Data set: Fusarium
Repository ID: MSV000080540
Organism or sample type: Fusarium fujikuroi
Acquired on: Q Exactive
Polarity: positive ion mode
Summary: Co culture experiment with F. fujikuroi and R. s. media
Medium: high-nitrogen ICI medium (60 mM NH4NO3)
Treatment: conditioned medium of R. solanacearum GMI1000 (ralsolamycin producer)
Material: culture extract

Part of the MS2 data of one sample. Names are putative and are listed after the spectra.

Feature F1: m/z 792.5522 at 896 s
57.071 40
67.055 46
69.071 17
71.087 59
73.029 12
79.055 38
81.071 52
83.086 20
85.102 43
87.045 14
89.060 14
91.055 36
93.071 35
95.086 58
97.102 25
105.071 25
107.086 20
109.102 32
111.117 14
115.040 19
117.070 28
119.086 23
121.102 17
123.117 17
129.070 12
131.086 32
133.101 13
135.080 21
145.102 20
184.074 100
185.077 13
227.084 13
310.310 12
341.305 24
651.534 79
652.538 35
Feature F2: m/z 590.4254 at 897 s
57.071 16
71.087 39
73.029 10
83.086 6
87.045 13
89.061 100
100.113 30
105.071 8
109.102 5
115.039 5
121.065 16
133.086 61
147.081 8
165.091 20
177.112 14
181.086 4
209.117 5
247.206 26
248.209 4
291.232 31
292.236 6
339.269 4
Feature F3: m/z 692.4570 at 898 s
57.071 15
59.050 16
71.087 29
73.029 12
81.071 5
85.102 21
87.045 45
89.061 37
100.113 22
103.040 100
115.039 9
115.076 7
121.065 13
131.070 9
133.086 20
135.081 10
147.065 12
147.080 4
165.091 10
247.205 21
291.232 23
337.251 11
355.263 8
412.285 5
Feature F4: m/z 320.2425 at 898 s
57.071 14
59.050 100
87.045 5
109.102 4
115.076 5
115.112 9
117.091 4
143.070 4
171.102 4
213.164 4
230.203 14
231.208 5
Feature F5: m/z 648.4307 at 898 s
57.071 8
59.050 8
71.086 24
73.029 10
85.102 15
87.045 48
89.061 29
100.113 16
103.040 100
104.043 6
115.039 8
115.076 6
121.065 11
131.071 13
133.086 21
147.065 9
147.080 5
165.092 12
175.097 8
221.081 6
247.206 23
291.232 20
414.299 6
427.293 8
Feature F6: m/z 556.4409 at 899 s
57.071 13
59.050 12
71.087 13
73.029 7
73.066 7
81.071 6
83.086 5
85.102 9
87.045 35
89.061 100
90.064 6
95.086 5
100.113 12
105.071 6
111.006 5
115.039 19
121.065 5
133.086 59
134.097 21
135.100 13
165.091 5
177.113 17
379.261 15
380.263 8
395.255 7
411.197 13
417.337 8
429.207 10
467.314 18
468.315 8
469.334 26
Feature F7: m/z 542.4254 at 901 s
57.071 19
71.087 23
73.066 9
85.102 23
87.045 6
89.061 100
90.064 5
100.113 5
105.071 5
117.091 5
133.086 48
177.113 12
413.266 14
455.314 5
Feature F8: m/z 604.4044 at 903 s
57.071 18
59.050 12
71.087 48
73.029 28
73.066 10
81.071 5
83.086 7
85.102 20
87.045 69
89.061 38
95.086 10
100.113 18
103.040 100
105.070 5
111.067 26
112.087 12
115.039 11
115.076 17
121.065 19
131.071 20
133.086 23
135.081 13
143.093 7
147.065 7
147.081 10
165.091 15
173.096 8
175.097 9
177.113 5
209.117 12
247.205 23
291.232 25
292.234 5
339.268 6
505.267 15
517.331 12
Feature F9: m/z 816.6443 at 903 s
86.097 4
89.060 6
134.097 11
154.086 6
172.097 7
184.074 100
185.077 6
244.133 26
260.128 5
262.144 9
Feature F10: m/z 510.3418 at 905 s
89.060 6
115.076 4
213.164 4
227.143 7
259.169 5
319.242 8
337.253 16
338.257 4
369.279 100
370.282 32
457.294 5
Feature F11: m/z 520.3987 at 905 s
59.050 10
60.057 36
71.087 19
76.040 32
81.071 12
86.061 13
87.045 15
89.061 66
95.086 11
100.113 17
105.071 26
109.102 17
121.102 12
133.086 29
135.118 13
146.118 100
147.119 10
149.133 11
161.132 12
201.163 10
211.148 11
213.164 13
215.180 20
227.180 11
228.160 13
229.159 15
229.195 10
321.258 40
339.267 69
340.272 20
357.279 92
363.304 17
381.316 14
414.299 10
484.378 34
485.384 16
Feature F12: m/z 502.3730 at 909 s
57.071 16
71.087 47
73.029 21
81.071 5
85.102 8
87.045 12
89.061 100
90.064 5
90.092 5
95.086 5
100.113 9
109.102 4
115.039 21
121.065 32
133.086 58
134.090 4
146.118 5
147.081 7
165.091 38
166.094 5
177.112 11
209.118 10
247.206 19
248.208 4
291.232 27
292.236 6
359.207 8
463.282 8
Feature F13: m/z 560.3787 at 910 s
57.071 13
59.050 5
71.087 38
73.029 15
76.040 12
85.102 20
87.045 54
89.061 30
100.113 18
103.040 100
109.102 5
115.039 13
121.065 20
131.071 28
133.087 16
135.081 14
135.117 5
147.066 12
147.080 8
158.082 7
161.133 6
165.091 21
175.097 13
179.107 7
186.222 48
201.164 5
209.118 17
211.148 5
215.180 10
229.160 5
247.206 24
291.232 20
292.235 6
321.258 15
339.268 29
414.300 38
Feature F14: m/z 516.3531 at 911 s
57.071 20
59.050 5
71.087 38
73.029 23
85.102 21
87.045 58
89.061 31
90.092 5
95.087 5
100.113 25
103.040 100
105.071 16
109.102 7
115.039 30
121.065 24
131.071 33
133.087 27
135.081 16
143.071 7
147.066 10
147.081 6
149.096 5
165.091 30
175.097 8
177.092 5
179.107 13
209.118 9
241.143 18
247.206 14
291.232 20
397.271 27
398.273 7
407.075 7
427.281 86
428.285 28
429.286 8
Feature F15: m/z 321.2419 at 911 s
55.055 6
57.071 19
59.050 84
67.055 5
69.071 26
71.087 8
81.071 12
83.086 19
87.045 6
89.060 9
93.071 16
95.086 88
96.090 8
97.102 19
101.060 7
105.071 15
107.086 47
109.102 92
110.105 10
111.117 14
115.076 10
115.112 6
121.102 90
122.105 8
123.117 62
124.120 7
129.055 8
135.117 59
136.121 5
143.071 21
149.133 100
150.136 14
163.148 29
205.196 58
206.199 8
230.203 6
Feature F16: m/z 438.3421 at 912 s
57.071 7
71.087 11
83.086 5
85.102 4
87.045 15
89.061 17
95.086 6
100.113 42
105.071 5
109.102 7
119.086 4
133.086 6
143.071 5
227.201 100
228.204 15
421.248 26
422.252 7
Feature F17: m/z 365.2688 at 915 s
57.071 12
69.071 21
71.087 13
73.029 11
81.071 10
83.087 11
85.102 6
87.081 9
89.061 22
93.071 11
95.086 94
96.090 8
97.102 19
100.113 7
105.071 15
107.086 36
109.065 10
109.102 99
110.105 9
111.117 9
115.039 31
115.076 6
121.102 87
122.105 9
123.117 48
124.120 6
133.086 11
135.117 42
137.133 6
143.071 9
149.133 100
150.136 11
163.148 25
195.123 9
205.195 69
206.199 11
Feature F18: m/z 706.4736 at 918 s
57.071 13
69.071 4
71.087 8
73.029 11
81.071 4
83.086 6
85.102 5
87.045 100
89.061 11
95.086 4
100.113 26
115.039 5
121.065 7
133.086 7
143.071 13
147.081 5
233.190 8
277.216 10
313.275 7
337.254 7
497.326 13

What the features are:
F1 (792.5522): Composition C45H79NO8P+; not identified further.
F2 (590.4254): Composition C31H60NO9+; not identified further. Likely class: Phenol ethers.
F3 (692.4570): Composition C35H66NO12+; not identified further. Likely class: Phenol ethers.
F4 (320.2425): Fragment formulas: 115.112 C7H15O+, 59.050 C3H7O+, 57.071 C4H9+. Composition C16H34NO5+; not identified further.
F5 (648.4307): Composition C33H62NO11+; not identified further. Likely class: Phenol ethers.
F6 (556.4409): Composition C28H62NO9+; not identified further. Likely class: Organooxygen compounds.
F7 (542.4254): Composition C27H60NO9+; not identified further.
F8 (604.4044): Peaks explained: 291.232 C19H31O2+, 103.040 C4H7O3+, 89.061 C4H9O2+, 87.045 C4H7O2+, 73.029 C3H5O2+, 71.087 C5H11+. C31H58NO10+; most likely C31H54O10 as [M+NH4]+. No structure assigned.
Chance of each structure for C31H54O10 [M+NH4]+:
- CCCCCCCCCc1ccc(OCCOCCOCCOCCOCCOCCOCCOCC(=O)O)cc1 (44%)
- other (56%)
F9 (816.6443): [M+H]+ of PC 38:1, C46H90NO8P (rule-based lipid annotation). Only the total of carbons and double bonds is known.
F10 (510.3418): C28H48NO7+; most likely C28H44O7 as [M+NH4]+. No structure assigned. Likely class: Steroids and steroid derivatives.
F11 (520.3987): C31H54NO5+; most likely C31H53NO5 as [M+H]+. No structure assigned.
F12 (502.3730): C27H52NO7+; most likely C27H48O7 as [M+NH4]+. No structure assigned.
Chance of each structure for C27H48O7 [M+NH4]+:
- CCCCCCC(C)(C)c1ccc(OCCOCCOCCOCCOCCOCCO)cc1 (21%)
- CCCCCCCCCc1ccc(OCCOCCOCCOCCOCCOCCO)cc1 (14%)
- other (65%)
F13 (560.3787): Fragment formulas: 414.300 C26H40NO3+, 186.222 C12H28N+, 103.040 C4H7O3+, 89.061 C4H9O2+, 87.045 C4H7O2+, 71.087 C5H11+. Composition C29H54NO9+; not identified further.
F14 (516.3531): Main product ions: 131.071 C6H11O3+, 103.040 C4H7O3+, 87.045 C4H7O2+, 71.087 C5H11+. Composition C27H50NO8+; not identified further.
F15 (321.2419): Composition C20H33O3+; not identified further. Possibly formed in the source.
F16 (438.3421): Composition C22H48NO7+; not identified further.
F17 (365.2688): Assigned ions: 149.133 C11H17+, 109.102 C8H13+. C22H37O4+; most likely C22H36O4 as [M+H]+. No structure assigned. Likely class: Prenol lipids.
F18 (706.4736): Composition C36H68NO12+; not identified further.
